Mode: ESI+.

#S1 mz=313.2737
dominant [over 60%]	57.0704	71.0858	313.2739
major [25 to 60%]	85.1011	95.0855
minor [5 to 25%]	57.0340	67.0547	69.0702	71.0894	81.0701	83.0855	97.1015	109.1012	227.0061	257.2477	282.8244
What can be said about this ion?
The ion is C19H37O3+. Class: Glycerolipids. RT 464 s.
Annotated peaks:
m/z 57.0340 C3H5O+
m/z 57.0704 C4H9+
m/z 67.0547 C5H7+
m/z 69.0702 C5H9+
m/z 71.0858 C5H11+
m/z 81.0701 C6H9+
m/z 83.0855 C6H11+
m/z 85.1011 C6H13+
m/z 95.0855 C7H11+
m/z 97.1015 C7H13+
m/z 109.1012 C8H13+
m/z 257.2477 C16H33O2+ (loss of C3H4O)
m/z 313.2739 C19H37O3+ precursor

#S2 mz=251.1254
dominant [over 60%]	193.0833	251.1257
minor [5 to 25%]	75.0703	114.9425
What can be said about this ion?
The ion is C12H20NaO4+. RT 466 s.
Annotated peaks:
m/z 193.0833 C9H14NaO3+ (loss of C3H6O)
m/z 251.1257 C12H20NaO4+ precursor

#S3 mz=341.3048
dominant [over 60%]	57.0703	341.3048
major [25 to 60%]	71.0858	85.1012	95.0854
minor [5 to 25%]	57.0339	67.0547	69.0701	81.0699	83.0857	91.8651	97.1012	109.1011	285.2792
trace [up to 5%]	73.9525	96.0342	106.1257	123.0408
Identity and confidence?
The ion is C21H41O3+. Class: Glycerolipids. RT 507 s.
Annotated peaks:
m/z 57.0339 C3H5O+
m/z 57.0703 C4H9+
m/z 67.0547 C5H7+
m/z 69.0701 C5H9+
m/z 71.0858 C5H11+
m/z 81.0699 C6H9+
m/z 83.0857 C6H11+
m/z 85.1012 C6H13+
m/z 95.0854 C7H11+
m/z 97.1012 C7H13+
m/z 109.1011 C8H13+
m/z 285.2792 C18H37O2+ (loss of C3H4O)
m/z 341.3048 C21H41O3+ precursor

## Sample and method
Mass spectrometer: Q Exactive
Sample: run type: standard; method: C18 reverse phase, positive ESI, Q Exactive; material: deoxycholic acid
Dataset: ONR Primary Bile acids
Tags: GNPS, Metabolomics, Bile acids
MassIVE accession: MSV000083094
